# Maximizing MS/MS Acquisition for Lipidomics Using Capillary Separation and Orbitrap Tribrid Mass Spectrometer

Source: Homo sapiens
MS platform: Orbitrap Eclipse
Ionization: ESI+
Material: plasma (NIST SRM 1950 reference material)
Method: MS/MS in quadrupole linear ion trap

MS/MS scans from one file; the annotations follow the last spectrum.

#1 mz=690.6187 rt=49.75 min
> peak 82.9950 I=6
> peak 88.0220 I=12
> peak 135.1260 I=15
> peak 147.0601 I=13
> peak 161.0811 I=15
> peak 175.1540 I=11
> peak 184.1310 I=12
> peak 203.1910 I=9
> peak 235.2311 I=7
> peak 257.3071 I=11
> peak 285.3400 I=9
> peak 287.1340 I=6
> peak 338.0540 I=6
> peak 356.7930 I=5
> peak 369.3510 I=100 (C27H45+)
> peak 369.8071 I=19
> peak 464.8661 I=7
> peak 465.1850 I=5
> peak 473.2910 I=6
> peak 485.1200 I=6
> peak 506.9701 I=10
> peak 521.7160 I=7
> peak 549.0220 I=13
> peak 570.6180 I=5
> peak 592.6190 I=17
> peak 618.3661 I=6
> peak 648.6061 I=7 (C45H78NO+ (C2H2O lost))
> peak 673.8141 I=5
#2 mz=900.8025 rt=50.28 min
> peak 81.0670 I=7
> peak 83.0261 I=5
> peak 88.1140 I=8
> peak 103.9300 I=4
> peak 107.1060 I=3
> peak 109.1370 I=8
> peak 111.0480 I=4
> peak 117.0660 I=3
> peak 120.9510 I=8
> peak 122.9900 I=3
> peak 135.1431 I=5
> peak 146.9240 I=5
> peak 184.0150 I=19
> peak 265.0930 I=17 (C13H15NO5+•)
> peak 271.0080 I=4
> peak 337.0191 I=5
> peak 339.2150 I=11 (C19H31O5+)
> peak 464.8371 I=5
> peak 599.6550 I=7
> peak 601.5430 I=100 (C39H71NO3+•)
> peak 601.9960 I=5
> peak 602.4860 I=4
> peak 602.7860 I=5
> peak 603.5640 I=61
> peak 604.0590 I=9
> peak 627.6661 I=12
> peak 692.4700 I=3
> peak 740.9510 I=4
#3 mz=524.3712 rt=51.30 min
> peak 57.0260 I=6
> peak 70.9910 I=2
> peak 81.0400 I=3
> peak 82.9720 I=3
> peak 85.0840 I=5
> peak 88.9850 I=2
> peak 95.9940 I=5
> peak 102.0881 I=8
> peak 104.1170 I=62
> peak 123.0050 I=3
> peak 149.1041 I=2
> peak 184.0720 I=100 (C5H15NO4P+)
> peak 225.2060 I=2
> peak 233.1770 I=2
> peak 301.3060 I=3
> peak 304.1620 I=2
> peak 315.9531 I=2
> peak 341.4050 I=5
> peak 359.0040 I=6
> peak 382.2740 I=2
> peak 401.7511 I=2
> peak 428.8481 I=2
> peak 430.7750 I=3
> peak 445.8430 I=2
> peak 462.2740 I=3
> peak 491.2060 I=2
> peak 506.4081 I=20
> peak 507.0581 I=3

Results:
1 (690.6187): [M+NH4]+ of CE 20:4, C47H76O2 (rule-based lipid annotation).
2 (900.8025): Ion formula C57H106NO6+; adduct and structure open.
3 (524.3712): Ion formula C26H55NO7P+; adduct and structure open. Class: Glycerophospholipids.
